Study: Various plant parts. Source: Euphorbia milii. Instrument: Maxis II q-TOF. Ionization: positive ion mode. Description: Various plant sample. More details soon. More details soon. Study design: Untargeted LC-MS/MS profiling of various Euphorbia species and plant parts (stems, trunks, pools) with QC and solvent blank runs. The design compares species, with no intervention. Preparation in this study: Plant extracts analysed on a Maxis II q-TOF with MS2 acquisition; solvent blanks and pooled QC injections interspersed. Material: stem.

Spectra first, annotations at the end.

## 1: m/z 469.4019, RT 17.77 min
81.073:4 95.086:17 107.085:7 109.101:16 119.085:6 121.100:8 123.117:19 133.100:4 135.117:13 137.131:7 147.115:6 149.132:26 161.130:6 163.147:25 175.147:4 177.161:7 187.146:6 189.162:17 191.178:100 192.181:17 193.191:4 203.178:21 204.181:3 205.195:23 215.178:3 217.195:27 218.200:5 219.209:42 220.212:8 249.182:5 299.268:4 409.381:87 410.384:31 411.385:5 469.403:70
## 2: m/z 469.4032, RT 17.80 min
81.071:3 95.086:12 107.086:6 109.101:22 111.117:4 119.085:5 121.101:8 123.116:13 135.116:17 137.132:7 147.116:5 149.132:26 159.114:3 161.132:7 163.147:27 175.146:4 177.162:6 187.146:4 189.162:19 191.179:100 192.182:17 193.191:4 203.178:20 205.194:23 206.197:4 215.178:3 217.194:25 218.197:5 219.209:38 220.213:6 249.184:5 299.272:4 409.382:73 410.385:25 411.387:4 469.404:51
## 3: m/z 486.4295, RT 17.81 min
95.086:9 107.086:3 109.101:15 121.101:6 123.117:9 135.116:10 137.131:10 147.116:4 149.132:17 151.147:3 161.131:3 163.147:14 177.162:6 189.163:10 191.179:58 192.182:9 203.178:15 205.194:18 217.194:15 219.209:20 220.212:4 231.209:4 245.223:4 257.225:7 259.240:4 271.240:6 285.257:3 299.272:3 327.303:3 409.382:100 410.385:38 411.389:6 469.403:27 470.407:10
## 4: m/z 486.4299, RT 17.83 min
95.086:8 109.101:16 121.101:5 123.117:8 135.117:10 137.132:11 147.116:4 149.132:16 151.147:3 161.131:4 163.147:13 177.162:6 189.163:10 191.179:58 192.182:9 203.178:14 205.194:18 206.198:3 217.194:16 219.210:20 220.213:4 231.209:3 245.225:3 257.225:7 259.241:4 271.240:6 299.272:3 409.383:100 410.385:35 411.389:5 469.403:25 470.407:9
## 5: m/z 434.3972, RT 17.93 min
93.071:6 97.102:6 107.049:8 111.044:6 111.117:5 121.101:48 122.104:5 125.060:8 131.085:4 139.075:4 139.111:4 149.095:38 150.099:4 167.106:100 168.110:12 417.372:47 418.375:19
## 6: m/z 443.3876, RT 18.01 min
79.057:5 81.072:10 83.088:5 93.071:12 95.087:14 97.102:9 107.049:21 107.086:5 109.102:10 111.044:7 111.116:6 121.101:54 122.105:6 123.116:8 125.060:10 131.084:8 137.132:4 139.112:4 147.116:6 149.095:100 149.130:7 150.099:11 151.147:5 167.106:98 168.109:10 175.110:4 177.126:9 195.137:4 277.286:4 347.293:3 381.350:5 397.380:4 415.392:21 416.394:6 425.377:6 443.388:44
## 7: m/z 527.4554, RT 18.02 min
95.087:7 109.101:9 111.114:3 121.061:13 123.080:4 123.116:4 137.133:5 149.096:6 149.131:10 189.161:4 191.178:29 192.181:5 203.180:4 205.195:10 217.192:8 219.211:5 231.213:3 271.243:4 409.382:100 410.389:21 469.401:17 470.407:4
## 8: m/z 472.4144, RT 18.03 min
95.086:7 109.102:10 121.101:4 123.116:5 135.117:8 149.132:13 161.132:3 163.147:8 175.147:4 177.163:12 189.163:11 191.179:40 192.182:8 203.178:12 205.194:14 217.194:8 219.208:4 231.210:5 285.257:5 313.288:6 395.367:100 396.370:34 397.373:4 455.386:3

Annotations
1 (469.4019): The ion is C32H53O2+. Class: Prenol lipids. Co-elutes with 3, which gives this ion as a fragment: possibly formed in the source.
Peak assignments: 469.403: precursor; 409.381: C30H49+ (loss of C2H4O2); 249.182: C16H25O2+; 219.209: C16H27+; 217.195: C16H25+; 205.195: C15H25+; 203.178: C15H23+; 191.178: C14H23+; 189.162: C14H21+; 187.146: C14H19+; 175.147: C13H19+; 163.147: C12H19+; 161.130: C12H17+; 149.132: C11H17+; 147.115: C11H15+; 137.131: C10H17+; 135.117: C10H15+; 123.117: C9H15+; 121.100: C9H13+; 119.085: C9H11+; 109.101: C8H13+; 107.085: C8H11+; 95.086: C7H11+
2 (469.4032): The ion is C32H53O2+. Class: Prenol lipids.
Peak assignments: 469.404: precursor; 409.382: C30H49+ (loss of C2H4O2); 299.272: C22H35+; 249.184: C16H25O2+; 219.209: C16H27+; 217.194: C16H25+; 205.194: C15H25+; 203.178: C15H23+; 191.179: C14H23+; 189.162: C14H21+; 177.162: C13H21+; 163.147: C12H19+; 161.132: C12H17+; 149.132: C11H17+; 147.116: C11H15+; 137.132: C10H17+; 135.116: C10H15+; 123.116: C9H15+; 121.101: C9H13+; 119.085: C9H11+; 109.101: C8H13+; 107.086: C8H11+; 95.086: C7H11+
3 (486.4295): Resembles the [M+H]+ spectrum of 6a-Acetoxy-17(21)-hopene (CC(=O)OC1CC2(C)C(CCC3C4(C)CCC(C(C)C)=C4CCC32C)C2(C)CCCC(C)(C)C12, m/z 469.4040); the precursor differs by +H3N. Ion formula C32H56NO2+. The formula is firmer than the structure.
Peak assignments: 299.272: C22H35+; 285.257: C21H33+; 271.240: C20H31+; 259.240: C19H31+; 257.225: C19H29+; 245.223: C18H29+; 231.209: C17H27+; 217.194: C16H25+; 205.194: C15H25+; 203.178: C15H23+; 191.179: C14H23+; 189.163: C14H21+; 177.162: C13H21+; 163.147: C12H19+; 151.147: C11H19+; 149.132: C11H17+; 147.116: C11H15+; 137.131: C10H17+; 135.116: C10H15+; 121.101: C9H13+; 109.101: C8H13+; 107.086: C8H11+
4 (486.4299): Likely formula C32H52O2 ([M+NH4]+, ion C32H56NO2+). Class: Prenol lipids.
Peak assignments: 469.403: C32H53O2+ (loss of NH3); 409.383: C30H49+ (loss of C2H7NO2); 271.240: C20H31+; 259.241: C19H31+; 257.225: C19H29+; 219.210: C16H27+; 217.194: C16H25+; 205.194: C15H25+; 203.178: C15H23+; 191.179: C14H23+; 189.163: C14H21+; 177.162: C13H21+; 163.147: C12H19+; 149.132: C11H17+; 137.132: C10H17+; 135.117: C10H15+; 123.117: C9H15+; 121.101: C9H13+; 109.101: C8H13+; 95.086: C7H11+
Ranked candidates for C32H52O2 [M+NH4]+: lupeol acetate, C=C(C)C1CCC2(C)CCC3(C)C(CCC4C5(C)CCC(OC(C)=O)C(C)(C)C5CCC43C)C12: 0.19; taraxasterol acetate, C=C1CCC2(C)CCC3(C)C(CCC4C5(C)CCC(OC(C)=O)C(C)(C)C5CCC43C)C2C1C: 0.12; Germanicol acetate, CC(=O)OC1CCC2(C)C(CCC3(C)C2CCC2C4=CC(C)(C)CCC4(C)CCC23C)C1(C)C: 0.09; none of these: 0.60
5 (434.3972): Formula only (level 4): ion C28H52NO2+; adduct uncertain.
Peak assignments: 417.372: C28H49O2+ (loss of NH3); 167.106: C10H15O2+; 149.095: C10H13O+; 139.075: C8H11O2+; 125.060: C7H9O2+; 121.101: C9H13+; 111.117: C8H15+; 111.044: C6H7O2+; 107.049: C7H7O+; 97.102: C7H13+; 93.071: C7H9+
6 (443.3876): The ion is C30H51O2+.
Peak assignments: 443.388: precursor; 425.377: C30H49O+ (loss of H2O); 415.392: C29H51O+ (loss of CO); 381.350: C28H45+ (loss of C2H6O2); 195.137: C12H19O2+; 177.126: C12H17O+; 175.110: C12H15O+; 167.106: C10H15O2+; 151.147: C11H19+; 149.095: C10H13O+; 147.116: C11H15+; 137.132: C10H17+; 131.084: C10H11+; 125.060: C7H9O2+; 123.116: C9H15+; 121.101: C9H13+; 111.116: C8H15+; 111.044: C6H7O2+; 109.102: C8H13+; 107.086: C8H11+; 107.049: C7H7O+; 97.102: C7H13+; 95.087: C7H11+; 93.071: C7H9+
7 (527.4554): The ion is C34H59N2O2+. Another ion of the same compound would help confirm this.
Peak assignments: 469.401: C32H53O2+ (loss of C2H6N2); 219.211: C16H27+; 205.195: C15H25+; 191.178: C14H23+; 149.131: C11H17+; 149.096: C10H13O+; 137.133: C10H17+; 123.116: C9H15+; 123.080: C8H11O+; 109.101: C8H13+; 95.087: C7H11+
8 (472.4144): Likely formula C31H50O2 ([M+NH4]+, ion C31H54NO2+).
Peak assignments: 395.367: C29H47+ (loss of C2H7NO2); 313.288: C23H37+; 285.257: C21H33+; 231.210: C17H27+; 217.194: C16H25+; 205.194: C15H25+; 203.178: C15H23+; 191.179: C14H23+; 189.163: C14H21+; 177.163: C13H21+; 163.147: C12H19+; 149.132: C11H17+; 135.117: C10H15+; 123.116: C9H15+; 121.101: C9H13+; 109.102: C8H13+; 95.086: C7H11+
